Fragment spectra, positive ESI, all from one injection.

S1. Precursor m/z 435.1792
133.1009 100.0 = C10H13+
161.0957 71.7 = C11H13O+
91.0540 65.5 = C7H7+
119.0489 45.8 = C8H7O+
105.0697 43.1 = C8H9+
275.0907 28.1 = C15H15O5+
435.1792 23.2 = precursor
417.1683 22.7 = C26H25O5+ (H2O lost)
133.0646 21.2 = C9H9O+
331.1320 17.7 = C22H19O3+
Tentative composition C26H27O6+. Observed at 5.3 min.

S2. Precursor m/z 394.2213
359.1845 100.0 = C21H27O5+ (H2O + NH3 lost)
349.0587 18.6
277.1581 15.3 = C20H21O+
360.1879 14.9
207.1009 14.9 = C12H15O3+
290.0805 13.4
295.1684 12.2 = C20H23O2+ (CH9NO4 lost)
323.1633 11.2 = C21H23O3+ (H9NO3 lost)
253.1581 10.7 = C18H21O+
341.1740 10.5 = C21H25O4+ (2 H2O + NH3 lost)
C21H32NO6+; most likely C21H28O6 as [M+NH4]+. No structure assigned. Observed at 4.9 min.

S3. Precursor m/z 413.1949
413.1946 100.0 = precursor
109.1009 52.6 = C8H13+
341.2101 16.8 = C22H29O3+ (C2O3 lost)
174.0671 15.5 = C11H10O2+•
67.0542 11.9 = C5H7+
137.0958 8.6 = C9H13O+
325.1789 7.6 = C21H25O3+ (C3H4O3 lost)
173.0593 7.6 = C11H9O2+
369.1679 5.0 = C22H25O5+ (C2H4O lost)
259.0959 4.2 = C15H15O4+
The ion is C24H29O6+. Observed at 5.5 min.

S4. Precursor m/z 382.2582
329.2104 100.0 = C21H29O3+ (2 H2O + NH3 lost)
347.2208 25.7 = C21H31O4+ (H2O + NH3 lost)
330.2139 14.9
81.0698 9.9 = C6H9+
299.1999 7.4 = C20H27O2+ (CH9NO3 lost)
109.0646 7.2 = C7H9O+
265.1946 6.0 = C20H25+
197.1323 5.7 = C15H17+
311.1997 5.7 = C21H27O2+ (H9NO3 lost)
107.0854 5.1 = C8H11+
C21H36NO5+; most likely C21H32O5 as [M+NH4]+. No structure assigned. Observed at 5.1 min.

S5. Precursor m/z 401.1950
69.0699 100.0 = C5H9+
163.1114 65.4 = C11H15O+
107.0490 43.6 = C7H7O+
121.0646 19.2 = C8H9O+
93.0698 9.6 = C7H9+
121.1009 8.4 = C9H13+
95.0854 8.4 = C7H11+
145.1009 7.0 = C11H13+
79.0541 6.4 = C6H7+
205.0493 6.3 = C11H9O4+
The ion is C23H29O6+. Observed at 5.9 min.

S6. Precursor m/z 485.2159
275.0909 100.0 = C15H15O5+
97.0647 59.9 = C6H9O+
93.0334 24.8 = C6H5O+
57.0701 22.1 = C4H9+
67.0542 12.2 = C5H7+
125.0595 9.7 = C7H9O2+
485.2157 7.7 = precursor
276.0939 7.6
274.0831 7.5
65.0386 6.8 = C5H5+
Tentative composition C27H33O8+. Observed at 5.1 min.

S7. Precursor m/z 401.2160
99.0803 100.0 = C6H11O+
71.0855 87.6
127.0388 74.6 = C6H7O3+
103.0388 24.5
109.0283 22.9 = C6H5O2+
169.0493 20.3 = C8H9O4+
81.0334 13.9
285.1329 9.8 = C14H21O6+
100.0837 4.1
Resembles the [M+H-H2O]+ spectrum of Acyl-sugar G3:18:0(6,7,5) (CCC(C)CCC(=O)OC1C(CO)OC(OC(=O)CC(C)C)C(O)C1OC(=O)CCC(C)C, m/z 457.2796); the precursor differs by -C4H8. Ion formula C20H33O8+. The formula is firmer than the structure. Observed at 5.1 min.

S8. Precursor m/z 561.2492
561.2510 100.0 = precursor
399.1979 23.0 = C18H32NaO8+
445.1667 5.7 = C18H30NaO11+
283.1146 3.3 = C12H20NaO6+
400.2013 2.5
543.3298 2.2
99.0803 1.9 = C6H11O+
203.0522 1.6 = C6H12NaO6+
127.0387 1.5 = C6H7O3+
499.2262 1.4
C24H42NaO13+; most likely C24H42O13 as [M+Na]+. No structure assigned. Class: Saccharolipids. Observed at 4.7 min.
Ranked candidates for C24H42O13 [M+Na]+: CCC(C)CC(=O)OC1C(CO)OC(OC2(CO)OC(CO)C(O)C2O)C(OC(=O)CC(C)CC)C1O (0.09); CCCCCC(=O)OC(C(=O)CCCCC)C1(OC2OC(CO)C(O)C(O)C2O)OC(CO)C(O)C1O (0.04); something else (0.87)

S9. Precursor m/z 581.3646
581.3649 100.0 = precursor
563.3542 34.2 = C30H52NaO8+ (H2O lost)
545.3446 11.8
533.3441 10.4 = C29H50NaO7+ (CH4O2 lost)
515.3339 7.6
564.3572 6.3
296.0645 2.6
347.2187 2.4 = C19H32NaO4+
363.2130 2.3 = C19H32NaO5+
546.3482 2.1
C30H54NaO9+; most likely C30H54O9 as [M+Na]+. No structure assigned. Observed at 5.1 min.

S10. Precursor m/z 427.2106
427.2108 100.0 = precursor
81.0698 25.1 = C6H9+
121.1010 16.9 = C9H13+
123.1166 16.8 = C9H15+
109.1010 16.3 = C8H13+
355.2260 14.1 = C23H31O3+ (C2O3 lost)
174.0673 13.8 = C11H10O2+•
69.0699 10.5 = C5H9+
67.0543 7.1 = C5H7+
93.0697 6.7 = C7H9+
Tentative composition C25H31O6+. Observed at 5.9 min.

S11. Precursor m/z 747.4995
227.1749 100.0 = C12H23N2O2+
86.0962 85.8 = C5H12N+
199.1801 64.0 = C11H23N2O+
340.2585 38.2 = C18H34N3O3+
453.3426 16.7
295.2371 11.7 = C17H31N2O2+
747.4998 11.3 = precursor
295.1648 10.6 = C15H23N2O4+
425.3475 9.5 = C23H45N4O3+
566.4264 8.3 = C30H56N5O5+
C39H67N6O8+; most likely C39H66N6O8 as [M+H]+. No structure assigned. Observed at 5.2 min.

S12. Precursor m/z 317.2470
317.2467 100.0 = precursor
121.1009 23.0 = C9H13+
135.1166 19.5 = C10H15+
95.0853 17.9 = C7H11+
81.0697 16.0 = C6H9+
203.1791 15.2 = C15H23+
109.1010 13.9 = C8H13+
149.1322 12.8 = C11H17+
107.0854 12.6 = C8H11+
123.1166 12.6 = C9H15+
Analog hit: Lithocholic acid | CC(CCC(=O)O)C1CCC2C3CCC4CC(O)CCC4(C)C3CCC12C | [M+H-H2O]+ | delta -42.0470 | -C3H6. Ion formula C21H33O2+. The scaffold is a hypothesis. Observed at 5.5 min.

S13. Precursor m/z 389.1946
389.1945 100.0 = precursor
317.2100 23.4 = C20H29O3+ (C2O3 lost)
174.0671 17.7 = C11H10O2+•
95.0853 10.2 = C7H11+
301.1789 6.2 = C19H25O3+ (C3H4O3 lost)
277.1062 6.2 = C15H17O5+
187.0749 5.9 = C12H11O2+
273.1843 5.5 = C18H25O2+
215.0697 5.2 = C13H11O3+
345.1682 4.9 = C20H25O5+ (C2H4O lost)
The ion is C22H29O6+. Observed at 5.3 min.

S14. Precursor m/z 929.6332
465.3199 100.0 = C27H45O6+
305.2103 94.1 = C19H29O3+
287.1999 73.7 = C19H27O2+
447.3093 59.2 = C27H43O5+
466.3232 17.6
296.0647 14.8
461.1921 14.8
269.1895 14.1 = C19H25O+
389.2676 12.5 = C24H37O4+
306.2136 11.8
The ion is C54H89O12+. Observed at 5.5 min.

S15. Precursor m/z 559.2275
365.0971 100.0 = C16H17N2O8+
347.0867 25.4 = C16H15N2O7+
330.0602 19.3 = C16H12NO7+
218.0445 18.8 = C11H8NO4+
219.0286 11.3 = C11H7O5+
319.0919 10.6 = C15H15N2O6+
236.0550 10.6 = C11H10NO5+
366.1007 9.3
301.0813 6.8 = C15H13N2O5+
302.0646 6.6 = C15H12NO6+
The ion is C28H35N2O10+. Observed at 5.9 min.

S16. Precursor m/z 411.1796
411.1788 100.0 = precursor
107.0854 56.2 = C8H11+
269.1896 37.9
135.0802 36.3 = C9H11O+
174.0672 21.0 = C11H10O2+•
339.1943 9.5 = C22H27O3+ (C2O3 lost)
95.0854 8.5 = C7H11+
119.0854 7.3 = C9H11+
369.0462 7.3
95.0490 7.2 = C6H7O+
The ion is C24H27O6+. Observed at 5.2 min.

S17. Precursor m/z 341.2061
125.0959 100.0 = C8H13O+
252.1590 83.3 = C14H22NO3+ (C3H7NO2 lost)
97.1010 80.0 = C7H13+
224.1641 27.7 = C13H22NO2+
128.0703 20.9 = C6H10NO2+
167.1427 17.6 = C11H19O+
270.1694 16.0 = C14H24NO4+ (C3H5NO lost)
90.0548 13.9 = C3H8NO2+
197.0918 13.9 = C9H13N2O3+
169.1583 13.4 = C11H21O+
Tentative composition C17H29N2O5+. Observed at 4.8 min.

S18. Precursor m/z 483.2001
133.0645 100.0 = C9H9O+
105.0697 77.5 = C8H9+
275.0906 74.2 = C15H15O5+
177.0906 38.8 = C11H13O2+
135.0801 23.8 = C9H11O+
131.0853 20.5 = C10H11+
107.0853 19.8 = C8H11+
149.0958 18.8 = C10H13O+
137.0959 18.1 = C9H13O+
107.0489 17.5 = C7H7O+
The ion is C27H31O8+. Observed at 4.7 min.

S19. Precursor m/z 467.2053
275.0909 100.0 = C15H15O5+
193.1220 82.9 = C12H17O2+
133.1010 65.2 = C10H13+
109.0646 35.4 = C7H9O+
105.0697 30.3 = C8H9+
165.1271 28.0 = C11H17O+
91.0541 22.8 = C7H7+
161.0957 22.4 = C11H13O+
137.0595 20.1 = C8H9O2+
93.0697 12.7 = C7H9+
Tentative composition C27H31O7+. Observed at 4.8 min.

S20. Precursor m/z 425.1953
425.1948 100.0 = precursor
107.0490 48.1 = C7H7O+
149.0958 19.0 = C10H13O+
174.0672 14.0 = C11H10O2+•
353.2103 11.4 = C23H29O3+ (C2O3 lost)
55.0545 11.3 = C4H7+
173.0594 7.7 = C11H9O2+
220.9940 6.0
79.0541 4.6 = C6H7+
121.1010 4.3 = C9H13+
The ion is C25H29O6+. Observed at 5.7 min.

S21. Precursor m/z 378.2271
361.2001 100.0 = C21H29O5+ (NH3 lost)
325.1790 50.0 = C21H25O3+ (2 H2O + NH3 lost)
279.1738 47.6 = C20H23O+ (CH9NO4 lost)
307.1686 46.8 = C21H23O2+ (H9NO3 lost)
264.1505 32.5 = C19H20O+•
277.1581 28.9 = C20H21O+
265.1576 28.5 = C19H21O+
295.1687 24.8 = C20H23O2+ (CH9NO3 lost)
235.1481 23.6 = C18H19+
261.1635 22.4 = C20H21+
C21H32NO5+; most likely C21H28O5 as [M+NH4]+. No structure assigned. Observed at 5.2 min.
Ranked candidates for C21H28O5 [M+NH4]+: CC12CCC(=O)C=C1C=CC1C2C(O)CC2(C)C1CCC2(O)C(=O)CO (0.12); something else (0.88)

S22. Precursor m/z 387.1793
387.1792 100.0 = precursor
315.1945 20.1 = C20H27O3+ (C2O3 lost)
111.0802 13.0 = C7H11O+
174.0672 12.9 = C11H10O2+•
299.1634 11.6 = C19H23O3+ (C3H4O3 lost)
259.0960 5.5 = C15H15O4+
173.0594 4.5 = C11H9O2+
55.0181 4.4 = C3H3O+
271.1689 4.0 = C18H23O2+
277.1065 3.6 = C15H17O5+
The ion is C22H27O6+. Observed at 4.9 min.

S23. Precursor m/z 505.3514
277.1064 100.0 = C15H17O5+
487.2996 89.4
125.0959 87.2 = C8H13O+
296.0649 71.1
143.1064 61.7 = C8H15O2+
107.0854 47.0 = C8H11+
121.1010 40.2 = C9H13+
109.1010 34.0 = C8H13+
95.0854 32.3 = C7H11+
469.3382 32.3
The ion is C30H49O6+. Observed at 4.8 min.

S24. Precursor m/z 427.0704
409.0595 100.0 = C20H19Cl2O5+ (H2O lost)
367.0488 24.2 = C18H17Cl2O4+ (C2H4O2 lost)
417.7245 18.3
285.0074 17.2 = C13H11Cl2O3+
410.0630 15.6
325.0386 12.2 = C16H15Cl2O3+
391.0491 10.2 = C20H17Cl2O4+ (2 H2O lost)
339.0537 10.1 = C17H17Cl2O3+ (C3H4O3 lost)
257.0128 9.4 = C12H11Cl2O2+
313.0025 8.1 = C14H11Cl2O4+
C20H21Cl2O6+; most likely C20H20Cl2O6 as [M+H]+. No structure assigned. Observed at 5.2 min.

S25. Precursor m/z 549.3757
549.3749 100.0 = precursor
531.3647 9.3 = C30H52NaO6+ (H2O lost)
532.3684 1.5
530.3527 1.0
509.2563 1.0
217.0854 0.9 = C13H13O3+
347.2559 0.8 = C20H36NaO3+
218.0892 0.6
519.3652 0.5 = C29H52NaO6+ (CH2O lost)
C30H54NaO7+; most likely C30H54O7 as [M+Na]+. No structure assigned. Observed at 5.3 min.
Ranked candidates for C30H54O7 [M+Na]+: CC(=CCCC=C(C)CC(O)C(O)C1(C)CCC(C(C)(C)O)O1)CCC(O)C1(C)CCC(C(C)(C)O)O1 (in silico) (0.04); CC(C)C(CCC(C)C1CC(O)C2C1(C)CCC1C2(O)CC(O)C2(O)CC(O)CCC12C)C(O)C(C)O (0.04); CC(=CCCC(C)(O)C(O)CCC(C)=CCCC=C(C)CC(O)C(O)C(C)(O)CCC=C(C)CO)CO (in silico) (0.03); something else (0.89)

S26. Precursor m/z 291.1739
291.1735 100.0 = precursor
273.1629 13.8 = C21H21+ (H2O lost)
249.1630 13.7 = C19H21+ (C2H2O lost)
233.1319 11.8 = C18H17+ (C3H6O lost)
248.1551 9.1 = C19H20+•
247.1476 8.0 = C19H19+ (C2H4O lost)
276.1502 7.4 = C20H20O+•
263.1789 6.8 = C20H23+ (CO lost)
221.1320 3.8 = C17H17+ (C4H6O lost)
234.1378 2.6
The ion is C21H23O+. Observed at 5.2 min.

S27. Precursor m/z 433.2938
287.2000 100.0 = C19H27O2+
305.2105 81.2 = C19H29O3+
99.0439 28.2 = C5H7O2+
269.1896 20.3 = C19H25O+
391.0706 19.5
173.1322 18.6 = C13H17+
335.0079 17.7
145.1010 16.2 = C11H13+
147.1165 15.3 = C11H15+
251.1790 13.7
The ion is C26H41O5+. Observed at 4.8 min.

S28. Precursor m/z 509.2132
509.2137 100.0 = precursor
127.1115 26.0 = C8H15O+
491.2038 24.7 = C27H32NaO7+ (H2O lost)
155.1064 18.4 = C9H15O2+
465.2304 18.2
125.0959 16.8 = C8H13O+
447.1713 15.7
109.1011 12.9 = C8H13+
373.0886 12.5 = C17H18NaO8+
107.0854 12.2 = C8H11+
C27H34NaO8+; most likely C27H34O8 as [M+Na]+. No structure assigned. Observed at 5.6 min.

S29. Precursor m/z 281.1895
281.1892 100.0 = precursor
225.1268 34.6 = C16H17O+ (C4H8 lost)
226.1342 22.3 = C16H18O+•
197.0956 9.3 = C14H13O+ (C6H12 lost)
207.1163 8.0 = C16H15+ (C4H10O lost)
239.1425 6.6 = C17H19O+ (C3H6 lost)
227.1413 5.6
266.1659 5.2 = C19H22O+•
251.1424 3.8 = C18H19O+ (C2H6 lost)
211.1111 3.3 = C15H15O+ (C5H10 lost)
The ion is C20H25O+. Observed at 5.3 min.

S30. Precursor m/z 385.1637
385.1634 100.0 = precursor
109.0646 39.8 = C7H9O+
81.0697 25.4 = C6H9+
313.1789 17.0 = C20H25O3+ (C2O3 lost)
174.0671 10.8 = C11H10O2+•
173.0593 6.4 = C11H9O2+
297.1475 5.6 = C19H21O3+ (C3H4O3 lost)
259.0962 4.7 = C15H15O4+
341.1371 4.6 = C20H21O5+ (C2H4O lost)
145.0644 3.3 = C10H9O+
The ion is C22H25O6+. Observed at 4.6 min.

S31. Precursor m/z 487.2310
487.2344 100.0 = precursor
174.0672 23.8 = C11H10O2+•
277.1065 19.9 = C15H17O5+
219.1011 19.1 = C13H15O3+
437.1945 18.5 = C26H29O6+ (CH6O2 lost)
97.0646 14.0 = C6H9O+
275.0899 12.3 = C15H15O5+
401.1582 11.9 = C22H25O7+ (C5H10O lost)
259.0959 11.5 = C15H15O4+
133.1010 10.7 = C10H13+
The ion is C27H35O8+. Observed at 4.9 min.

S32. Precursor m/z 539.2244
296.0648 100.0 = C15H13NaO5+•
297.0722 91.6 = C15H14NaO5+
539.2231 33.8 = precursor
265.1405 21.9 = C13H22NaO4+
298.0760 6.9
338.0993 5.2
C28H36NaO9+; most likely C28H36O9 as [M+Na]+. No structure assigned. Observed at 4.9 min.

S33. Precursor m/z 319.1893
199.1479 100.0 = C15H19+
223.1478 55.8 = C17H19+ (C2H8O4 lost)
241.1583 45.5 = C17H21O+ (C2H6O3 lost)
213.1635 18.5 = C16H21+
259.1689 15.7 = C17H23O2+ (C2H4O2 lost)
187.0751 12.8 = C12H11O2+
157.1009 12.6 = C12H13+
272.0802 11.7
291.1006 11.3
171.1165 10.9 = C13H15+
The ion is C19H27O4+. Observed at 5.4 min.

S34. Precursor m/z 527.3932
127.1115 100.0 = C8H15O+
125.0959 93.1 = C8H13O+
109.1010 71.2 = C8H13+
107.0853 60.1 = C8H11+
275.0908 58.7
155.1063 57.9 = C9H15O2+
143.1064 50.9 = C8H15O2+
473.3606 48.9 = C30H49O4+ (3 H2O lost)
455.3508 47.5 = C30H47O3+ (H8O4 lost)
95.0854 46.6 = C7H11+
C30H55O7+; most likely C30H54O7 as [M+H]+. No structure assigned. Class: Prenol lipids. Observed at 5.7 min.

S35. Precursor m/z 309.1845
291.1736 100.0 = C21H23O+ (H2O lost)
309.1837 42.0 = precursor
249.1631 34.0 = C19H21+ (C2H4O2 lost)
233.1319 31.2 = C18H17+ (C3H8O2 lost)
273.1630 24.4 = C21H21+ (2 H2O lost)
248.1551 16.5 = C19H20+•
247.1476 14.9 = C19H19+ (C2H6O2 lost)
292.1770 12.9
263.1789 12.7 = C20H23+ (CH2O2 lost)
276.1502 12.4 = C20H20O+•
The ion is C21H25O2+. Observed at 5.2 min.

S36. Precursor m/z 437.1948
437.1946 100.0 = precursor
133.1010 37.1 = C10H13+
161.0958 28.0 = C11H13O+
91.0541 16.5 = C7H7+
105.0697 14.7 = C8H9+
365.2102 13.6 = C24H29O3+ (C2O3 lost)
174.0672 11.0 = C11H10O2+•
69.0698 8.3 = C5H9+
119.0489 7.9 = C8H7O+
119.0854 7.0 = C9H11+
The ion is C26H29O6+. Possibly formed in the source. Observed at 5.7 min.

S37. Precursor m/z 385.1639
275.0908 100.0 = C15H15O5+
385.1628 75.0 = precursor
315.1582 49.1 = C19H23O4+ (C3H2O2 lost)
111.0802 34.8 = C7H11O+
343.1530 27.6 = C20H23O5+ (C2H2O lost)
313.1427 16.6 = C19H21O4+ (C3H4O2 lost)
55.0181 13.7 = C3H3O+
276.0942 10.0
316.1616 6.8
297.1477 6.8 = C19H21O3+ (C3H4O3 lost)
The ion is C22H25O6+. Observed at 5.3 min.

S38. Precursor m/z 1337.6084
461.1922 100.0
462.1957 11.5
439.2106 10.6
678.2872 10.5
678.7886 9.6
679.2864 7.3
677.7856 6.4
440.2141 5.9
No confident match or formula. Observed at 6.0 min.

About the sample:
Sample origin: Alternaria
MS platform: Q Exactive
Run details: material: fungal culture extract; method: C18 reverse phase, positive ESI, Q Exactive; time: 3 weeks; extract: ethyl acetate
Data set: Chemical and Genetic Fungal Diversity
Tags: LCMS, ALTERNARIA
